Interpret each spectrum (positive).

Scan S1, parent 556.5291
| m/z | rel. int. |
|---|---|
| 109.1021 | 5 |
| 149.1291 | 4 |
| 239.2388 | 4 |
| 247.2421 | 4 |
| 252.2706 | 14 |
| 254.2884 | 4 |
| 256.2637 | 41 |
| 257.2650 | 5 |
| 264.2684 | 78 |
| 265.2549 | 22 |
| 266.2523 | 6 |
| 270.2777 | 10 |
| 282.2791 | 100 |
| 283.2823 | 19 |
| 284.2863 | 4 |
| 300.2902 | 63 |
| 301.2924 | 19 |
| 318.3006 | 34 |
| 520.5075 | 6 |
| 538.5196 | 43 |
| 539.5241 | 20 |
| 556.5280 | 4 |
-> The ion is C34H70NO4+. Class: Sphingolipids. (p = 1.00). RT 571 s.

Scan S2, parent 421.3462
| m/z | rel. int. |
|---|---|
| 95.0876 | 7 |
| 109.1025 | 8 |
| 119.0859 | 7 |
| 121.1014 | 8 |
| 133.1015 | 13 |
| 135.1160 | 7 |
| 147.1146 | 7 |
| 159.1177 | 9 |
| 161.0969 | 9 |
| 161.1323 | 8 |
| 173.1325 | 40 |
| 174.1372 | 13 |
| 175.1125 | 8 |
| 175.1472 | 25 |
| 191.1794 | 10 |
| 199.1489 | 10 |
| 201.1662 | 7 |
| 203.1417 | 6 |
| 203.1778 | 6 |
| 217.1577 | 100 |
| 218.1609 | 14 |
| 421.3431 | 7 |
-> Peaks explained: 217.1577 C15H21O+, 175.1472 C13H19+, 173.1325 C13H17+, 133.1015 C10H13+. The ion is C30H45O+. (p = 0.98). RT 523 s.

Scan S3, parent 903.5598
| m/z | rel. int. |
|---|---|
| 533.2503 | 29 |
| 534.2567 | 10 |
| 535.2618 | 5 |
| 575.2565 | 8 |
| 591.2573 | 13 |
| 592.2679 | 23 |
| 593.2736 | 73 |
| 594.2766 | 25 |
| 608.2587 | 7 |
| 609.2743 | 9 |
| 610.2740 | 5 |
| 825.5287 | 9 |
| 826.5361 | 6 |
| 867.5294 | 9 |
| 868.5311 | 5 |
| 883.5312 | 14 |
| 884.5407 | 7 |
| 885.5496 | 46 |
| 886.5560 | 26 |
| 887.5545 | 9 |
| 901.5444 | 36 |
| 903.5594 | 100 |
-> C55H75N4O7+; most likely C55H74N4O7 as [M+H]+. No structure assigned. Class: Tetrapyrroles and derivatives. (p = 0.93). RT 570 s.

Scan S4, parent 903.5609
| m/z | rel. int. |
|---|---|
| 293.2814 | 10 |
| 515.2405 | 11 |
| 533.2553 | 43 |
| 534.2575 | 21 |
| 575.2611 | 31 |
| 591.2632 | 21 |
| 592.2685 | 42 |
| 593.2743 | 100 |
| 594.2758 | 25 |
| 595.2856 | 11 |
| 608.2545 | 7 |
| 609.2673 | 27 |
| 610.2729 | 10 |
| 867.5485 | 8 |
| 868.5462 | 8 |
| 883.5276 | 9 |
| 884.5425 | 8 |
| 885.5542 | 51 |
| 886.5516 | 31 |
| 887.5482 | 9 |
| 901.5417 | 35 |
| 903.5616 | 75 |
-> C55H75N4O7+; most likely C55H74N4O7 as [M+H]+. No structure assigned. (p = 0.93). RT 568 s.

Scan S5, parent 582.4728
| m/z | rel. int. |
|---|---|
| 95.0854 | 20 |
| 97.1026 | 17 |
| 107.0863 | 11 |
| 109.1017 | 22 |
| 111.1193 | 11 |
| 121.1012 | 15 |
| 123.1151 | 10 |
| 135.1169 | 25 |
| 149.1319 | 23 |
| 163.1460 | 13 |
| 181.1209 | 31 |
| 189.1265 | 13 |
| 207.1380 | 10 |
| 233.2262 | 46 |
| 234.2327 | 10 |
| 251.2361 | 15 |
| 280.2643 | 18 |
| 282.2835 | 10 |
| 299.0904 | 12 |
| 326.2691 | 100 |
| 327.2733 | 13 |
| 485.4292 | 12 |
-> Assigned ions: 326.2691 C19H36NO3+, 233.2262 C17H29+, 149.1319 C11H17+, 135.1169 C10H15+. The ion is C34H64NO6+. (p = 0.95). RT 543 s.

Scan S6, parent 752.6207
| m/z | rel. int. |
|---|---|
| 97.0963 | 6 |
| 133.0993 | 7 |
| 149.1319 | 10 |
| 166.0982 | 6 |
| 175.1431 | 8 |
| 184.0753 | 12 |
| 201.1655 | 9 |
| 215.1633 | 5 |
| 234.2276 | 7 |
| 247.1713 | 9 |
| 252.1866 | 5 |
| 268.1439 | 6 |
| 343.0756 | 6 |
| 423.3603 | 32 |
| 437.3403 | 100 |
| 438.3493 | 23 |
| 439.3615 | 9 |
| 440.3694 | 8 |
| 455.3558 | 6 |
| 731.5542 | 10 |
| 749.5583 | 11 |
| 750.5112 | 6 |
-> Not annotated. RT 582 s.

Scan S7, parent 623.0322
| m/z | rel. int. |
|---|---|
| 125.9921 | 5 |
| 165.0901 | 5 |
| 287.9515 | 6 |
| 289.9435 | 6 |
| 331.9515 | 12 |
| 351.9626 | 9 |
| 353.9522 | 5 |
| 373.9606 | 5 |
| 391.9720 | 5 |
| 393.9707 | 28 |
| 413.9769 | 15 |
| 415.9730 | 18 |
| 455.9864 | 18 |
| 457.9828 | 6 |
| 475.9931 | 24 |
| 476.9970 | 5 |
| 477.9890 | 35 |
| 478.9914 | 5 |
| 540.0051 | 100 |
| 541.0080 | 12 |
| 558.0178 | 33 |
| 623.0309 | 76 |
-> No annotation. RT 541 s.

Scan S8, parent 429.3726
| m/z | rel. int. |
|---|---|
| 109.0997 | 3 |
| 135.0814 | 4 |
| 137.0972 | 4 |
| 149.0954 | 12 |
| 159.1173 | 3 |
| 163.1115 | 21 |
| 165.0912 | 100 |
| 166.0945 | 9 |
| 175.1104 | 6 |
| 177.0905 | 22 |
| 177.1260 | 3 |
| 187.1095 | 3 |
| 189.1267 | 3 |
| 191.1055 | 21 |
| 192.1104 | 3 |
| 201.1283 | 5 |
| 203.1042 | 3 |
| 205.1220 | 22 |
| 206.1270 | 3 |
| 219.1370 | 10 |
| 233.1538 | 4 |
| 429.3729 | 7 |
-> Fragments: 205.1220 C13H17O2+, 177.0905 C11H13O2+, 165.0912 C10H13O2+, 163.1115 C11H15O+. The ion is C29H49O2+. Class: Prenol lipids. (p = 0.98). RT 547 s.
Ranked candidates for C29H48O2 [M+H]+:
  Cc1c(C)c2c(c(C)c1O)CCC(C)(C=CCC(C)CCCC(C)CCCC(C)C)O2 0.26
  something else 0.74

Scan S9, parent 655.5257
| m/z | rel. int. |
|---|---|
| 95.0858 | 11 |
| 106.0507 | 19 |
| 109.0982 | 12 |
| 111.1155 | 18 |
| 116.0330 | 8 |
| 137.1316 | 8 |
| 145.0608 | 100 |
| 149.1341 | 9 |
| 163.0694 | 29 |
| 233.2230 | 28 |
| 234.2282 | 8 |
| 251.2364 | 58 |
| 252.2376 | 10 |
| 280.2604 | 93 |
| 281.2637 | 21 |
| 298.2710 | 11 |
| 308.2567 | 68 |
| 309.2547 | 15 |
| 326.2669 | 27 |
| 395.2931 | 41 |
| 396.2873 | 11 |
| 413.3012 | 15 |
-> C37H71N2O7+; most likely C37H70N2O7 as [M+H]+. No structure assigned. This ion alone may not settle the call. (p = 0.93). RT 564 s.

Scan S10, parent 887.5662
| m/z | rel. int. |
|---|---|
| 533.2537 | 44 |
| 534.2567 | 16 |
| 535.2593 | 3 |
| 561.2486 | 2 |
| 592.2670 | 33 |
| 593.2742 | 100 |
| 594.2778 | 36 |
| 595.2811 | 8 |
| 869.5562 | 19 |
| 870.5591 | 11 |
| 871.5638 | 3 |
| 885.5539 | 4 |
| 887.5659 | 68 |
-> C55H75N4O6+; most likely C55H74N4O6 as [M+H]+. No structure assigned. Class: Tetrapyrroles and derivatives. (p = 0.98). RT 608 s.

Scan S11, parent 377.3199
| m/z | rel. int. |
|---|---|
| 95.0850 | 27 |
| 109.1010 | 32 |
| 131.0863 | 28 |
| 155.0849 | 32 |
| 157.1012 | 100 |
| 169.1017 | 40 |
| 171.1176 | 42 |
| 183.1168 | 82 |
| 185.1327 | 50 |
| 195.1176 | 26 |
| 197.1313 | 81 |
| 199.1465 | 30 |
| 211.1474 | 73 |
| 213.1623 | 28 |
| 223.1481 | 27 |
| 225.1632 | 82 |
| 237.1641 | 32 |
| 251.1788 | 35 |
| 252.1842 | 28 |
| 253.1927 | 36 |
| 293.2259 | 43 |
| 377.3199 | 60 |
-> Fragment formulas: 183.1168 C14H15+, 157.1012 C12H13+. The ion is C28H41+. (p = 0.98). RT 523 s.

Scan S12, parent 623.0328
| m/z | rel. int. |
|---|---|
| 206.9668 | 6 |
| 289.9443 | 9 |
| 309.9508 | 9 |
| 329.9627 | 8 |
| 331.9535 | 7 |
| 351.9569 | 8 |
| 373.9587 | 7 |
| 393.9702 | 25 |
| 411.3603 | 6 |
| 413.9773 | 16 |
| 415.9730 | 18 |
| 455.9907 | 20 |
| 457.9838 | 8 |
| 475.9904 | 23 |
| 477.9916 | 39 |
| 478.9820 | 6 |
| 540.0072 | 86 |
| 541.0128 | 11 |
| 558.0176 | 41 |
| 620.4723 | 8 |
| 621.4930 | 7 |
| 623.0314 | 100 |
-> Unknown. RT 574 s.

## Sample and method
Sample origin: Atta texana
Mass spectrometer: maXis
Setting: trash location TT
Extract: dichloromethane-methanol (2:1)
Material: ant trash material
Method: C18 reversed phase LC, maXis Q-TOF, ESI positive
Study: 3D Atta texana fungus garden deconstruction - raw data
